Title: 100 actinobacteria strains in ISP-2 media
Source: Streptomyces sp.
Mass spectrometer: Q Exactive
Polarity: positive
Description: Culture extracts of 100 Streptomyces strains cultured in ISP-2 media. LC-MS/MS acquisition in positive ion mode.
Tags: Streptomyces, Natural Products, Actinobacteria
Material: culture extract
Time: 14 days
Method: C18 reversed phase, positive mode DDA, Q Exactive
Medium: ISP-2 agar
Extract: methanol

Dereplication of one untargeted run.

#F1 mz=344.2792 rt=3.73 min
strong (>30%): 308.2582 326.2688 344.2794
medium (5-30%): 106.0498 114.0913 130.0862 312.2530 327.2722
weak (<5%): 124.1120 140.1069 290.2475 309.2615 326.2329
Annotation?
Peaks explained: 326.2688 C19H36NO3+, 312.2530 C18H34NO3+, 308.2582 C19H34NO2+, 130.0862 C6H12NO2+, 114.0913 C6H12NO+, 106.0498 C3H8NO3+. Composition C19H38NO4+; not identified further.

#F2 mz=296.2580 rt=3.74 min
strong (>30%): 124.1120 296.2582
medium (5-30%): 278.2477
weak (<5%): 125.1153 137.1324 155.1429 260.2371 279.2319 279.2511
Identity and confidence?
Composition C18H34NO2+; not identified further.

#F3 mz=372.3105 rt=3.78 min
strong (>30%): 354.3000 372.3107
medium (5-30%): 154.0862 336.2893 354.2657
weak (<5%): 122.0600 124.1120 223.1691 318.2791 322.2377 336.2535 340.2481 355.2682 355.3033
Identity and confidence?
Main product ions: 354.3000 C21H40NO3+, 336.2893 C21H38NO2+, 154.0862 C8H12NO2+. Composition C21H42NO4+; not identified further.

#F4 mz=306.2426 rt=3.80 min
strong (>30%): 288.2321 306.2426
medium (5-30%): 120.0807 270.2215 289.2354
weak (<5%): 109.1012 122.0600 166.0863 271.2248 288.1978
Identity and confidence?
Peaks explained: 288.2321 C19H30NO+, 270.2215 C19H28N+. Composition C19H32NO2+; not identified further.

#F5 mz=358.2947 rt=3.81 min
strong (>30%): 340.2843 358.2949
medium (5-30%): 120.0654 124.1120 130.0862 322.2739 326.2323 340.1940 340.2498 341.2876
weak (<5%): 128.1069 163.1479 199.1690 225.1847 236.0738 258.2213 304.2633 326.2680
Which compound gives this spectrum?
Main product ions: 340.2843 C20H38NO3+, 322.2739 C20H36NO2+, 124.1120 C8H14N+. Composition C20H40NO4+; not identified further.

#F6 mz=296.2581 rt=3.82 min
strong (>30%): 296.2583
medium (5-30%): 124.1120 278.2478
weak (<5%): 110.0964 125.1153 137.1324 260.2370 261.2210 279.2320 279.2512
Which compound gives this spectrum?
Peaks explained: 278.2478 C18H32NO+, 260.2370 C18H30N+, 124.1120 C8H14N+. Composition C18H34NO2+; not identified further.

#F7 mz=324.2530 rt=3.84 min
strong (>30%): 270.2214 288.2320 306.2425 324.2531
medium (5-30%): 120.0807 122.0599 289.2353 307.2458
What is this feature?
Fragment formulas: 306.2425 C19H32NO2+, 288.2320 C19H30NO+, 270.2214 C19H28N+. Composition C19H34NO3+; not identified further.

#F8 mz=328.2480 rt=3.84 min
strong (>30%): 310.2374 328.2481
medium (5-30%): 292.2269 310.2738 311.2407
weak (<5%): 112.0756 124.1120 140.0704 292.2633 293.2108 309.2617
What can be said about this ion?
Assigned ions: 310.2374 C18H32NO3+, 292.2269 C18H30NO2+, 124.1120 C8H14N+. Likely formula C18H33NO4 ([M+H]+, ion C18H34NO4+).

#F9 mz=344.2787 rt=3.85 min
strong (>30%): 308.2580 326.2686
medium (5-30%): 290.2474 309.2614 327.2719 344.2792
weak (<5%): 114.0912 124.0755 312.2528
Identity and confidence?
Assigned ions: 326.2686 C19H36NO3+, 308.2580 C19H34NO2+, 290.2474 C19H32NO+, 114.0912 C6H12NO+. Composition C19H38NO4+; not identified further.

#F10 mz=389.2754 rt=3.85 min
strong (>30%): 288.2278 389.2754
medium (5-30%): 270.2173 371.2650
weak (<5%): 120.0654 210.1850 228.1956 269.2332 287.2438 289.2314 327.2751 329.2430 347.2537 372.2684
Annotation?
Main product ions: 371.2650 C18H35N4O4+, 347.2537 C17H35N2O5+, 329.2430 C17H33N2O4+, 327.2751 C17H35N4O2+, 288.2278 C14H30N3O3+, 270.2173 C14H28N3O2+. Likely formula C18H36N4O5 ([M+H]+, ion C18H37N4O5+). Likely class: Carboxylic acids and derivatives.

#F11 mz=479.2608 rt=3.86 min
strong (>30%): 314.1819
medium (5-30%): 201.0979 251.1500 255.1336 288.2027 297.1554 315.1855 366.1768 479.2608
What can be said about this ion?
Fragments: 366.1768 C16H24N5O5+, 314.1819 C13H24N5O4+, 297.1554 C13H21N4O4+, 288.2027 C12H26N5O3+, 255.1336 C12H19N2O4+, 201.0979 C7H13N4O3+. Likely formula C22H34N6O6 ([M+H]+, ion C22H35N6O6+). Likely class: Carboxylic acids and derivatives.

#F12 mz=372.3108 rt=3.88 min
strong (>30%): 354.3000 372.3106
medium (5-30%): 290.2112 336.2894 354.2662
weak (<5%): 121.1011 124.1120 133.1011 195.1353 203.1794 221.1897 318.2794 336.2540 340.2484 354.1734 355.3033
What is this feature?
Main product ions: 354.3000 C21H40NO3+, 336.2894 C21H38NO2+, 203.1794 C15H23+, 124.1120 C8H14N+. Composition C21H42NO4+; not identified further.

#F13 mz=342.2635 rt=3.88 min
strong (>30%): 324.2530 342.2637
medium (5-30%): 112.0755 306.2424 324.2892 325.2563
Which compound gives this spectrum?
Main product ions: 324.2530 C19H34NO3+, 112.0755 C6H10NO+. Composition C19H36NO4+; not identified further.

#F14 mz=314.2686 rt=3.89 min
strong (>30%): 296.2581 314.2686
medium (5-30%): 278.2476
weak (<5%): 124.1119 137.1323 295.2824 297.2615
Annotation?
Composition C18H36NO3+; not identified further.

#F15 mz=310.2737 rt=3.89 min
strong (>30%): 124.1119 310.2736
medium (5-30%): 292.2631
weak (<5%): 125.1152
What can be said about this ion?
Fragment formulas: 292.2631 C19H34NO+, 124.1119 C8H14N+. Composition C19H36NO2+; not identified further.

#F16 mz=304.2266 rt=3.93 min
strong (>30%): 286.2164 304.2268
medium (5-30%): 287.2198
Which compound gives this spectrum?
Composition C19H30NO2+; not identified further.

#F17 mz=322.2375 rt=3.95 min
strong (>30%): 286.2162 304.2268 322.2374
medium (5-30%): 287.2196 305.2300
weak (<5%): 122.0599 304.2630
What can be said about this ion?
Fragments: 304.2268 C19H30NO2+, 286.2162 C19H28NO+. Likely formula C19H31NO3 ([M+H]+, ion C19H32NO3+).

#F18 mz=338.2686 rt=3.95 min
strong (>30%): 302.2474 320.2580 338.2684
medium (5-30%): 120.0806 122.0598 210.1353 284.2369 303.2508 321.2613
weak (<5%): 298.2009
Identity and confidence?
Assigned ions: 320.2580 C20H34NO2+, 302.2474 C20H32NO+, 284.2369 C20H30N+, 122.0598 C7H8NO+, 120.0806 C8H10N+. Likely formula C20H35NO3 ([M+H]+, ion C20H36NO3+).

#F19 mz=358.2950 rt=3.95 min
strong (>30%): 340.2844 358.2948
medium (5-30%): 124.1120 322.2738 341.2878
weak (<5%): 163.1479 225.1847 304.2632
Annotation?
Main product ions: 340.2844 C20H38NO3+, 322.2738 C20H36NO2+, 124.1120 C8H14N+. Composition C20H40NO4+; not identified further.

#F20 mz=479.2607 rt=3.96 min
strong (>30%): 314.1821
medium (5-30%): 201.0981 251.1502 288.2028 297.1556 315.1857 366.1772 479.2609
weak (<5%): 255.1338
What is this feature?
Fragment formulas: 314.1821 C13H24N5O4+, 201.0981 C7H13N4O3+. Likely formula C22H34N6O6 ([M+H]+, ion C22H35N6O6+). Likely class: Carboxylic acids and derivatives.

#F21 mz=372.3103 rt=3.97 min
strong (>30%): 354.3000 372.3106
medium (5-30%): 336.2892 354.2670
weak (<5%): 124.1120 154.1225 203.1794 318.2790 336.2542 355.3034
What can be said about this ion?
Peaks explained: 354.3000 C21H40NO3+, 336.2892 C21H38NO2+, 318.2790 C21H36NO+, 124.1120 C8H14N+. Composition C21H42NO4+; not identified further.

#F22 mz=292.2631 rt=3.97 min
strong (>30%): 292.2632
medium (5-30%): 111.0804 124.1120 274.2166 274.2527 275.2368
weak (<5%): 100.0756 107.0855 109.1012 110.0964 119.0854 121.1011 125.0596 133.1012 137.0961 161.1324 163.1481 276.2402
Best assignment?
Composition C19H34NO+; not identified further.

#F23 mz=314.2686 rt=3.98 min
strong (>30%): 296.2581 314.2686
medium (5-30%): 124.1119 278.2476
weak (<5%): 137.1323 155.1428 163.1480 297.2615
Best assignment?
Fragment formulas: 296.2581 C18H34NO2+, 278.2476 C18H32NO+, 163.1480 C12H19+, 155.1428 C10H19O+, 137.1323 C10H17+, 124.1119 C8H14N+. Likely formula C18H35NO3 ([M+H]+, ion C18H36NO3+).

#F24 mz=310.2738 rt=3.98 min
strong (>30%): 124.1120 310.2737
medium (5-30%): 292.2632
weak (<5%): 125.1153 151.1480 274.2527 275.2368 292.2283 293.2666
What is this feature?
Main product ions: 292.2632 C19H34NO+, 274.2527 C19H32N+, 124.1120 C8H14N+. Composition C19H36NO2+; not identified further.

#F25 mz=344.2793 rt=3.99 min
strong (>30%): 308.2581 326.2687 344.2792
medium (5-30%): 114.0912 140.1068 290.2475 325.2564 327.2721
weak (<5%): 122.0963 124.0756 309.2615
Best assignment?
Assigned ions: 326.2687 C19H36NO3+, 308.2581 C19H34NO2+, 114.0912 C6H12NO+. Composition C19H38NO4+; not identified further.

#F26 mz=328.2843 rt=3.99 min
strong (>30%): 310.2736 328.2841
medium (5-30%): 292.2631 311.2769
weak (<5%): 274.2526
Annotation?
Peaks explained: 310.2736 C19H36NO2+, 292.2631 C19H34NO+. Composition C19H38NO3+; not identified further.

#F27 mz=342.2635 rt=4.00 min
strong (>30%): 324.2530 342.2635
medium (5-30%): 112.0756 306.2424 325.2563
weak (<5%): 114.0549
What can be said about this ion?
Peaks explained: 324.2530 C19H34NO3+, 112.0756 C6H10NO+. Composition C19H36NO4+; not identified further.

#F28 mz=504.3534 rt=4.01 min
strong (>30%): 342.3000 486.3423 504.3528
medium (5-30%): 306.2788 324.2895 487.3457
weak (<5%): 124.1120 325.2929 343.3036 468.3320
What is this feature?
Peaks explained: 486.3423 C26H48NO7+, 342.3000 C20H40NO3+, 324.2895 C20H38NO2+, 306.2788 C20H36NO+. Likely formula C26H49NO8 ([M+H]+, ion C26H50NO8+).

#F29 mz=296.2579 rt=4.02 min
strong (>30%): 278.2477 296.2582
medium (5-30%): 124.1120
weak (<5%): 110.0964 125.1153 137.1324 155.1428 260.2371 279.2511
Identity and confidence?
Main product ions: 278.2477 C18H32NO+, 260.2371 C18H30N+, 137.1324 C10H17+, 124.1120 C8H14N+. Composition C18H34NO2+; not identified further.
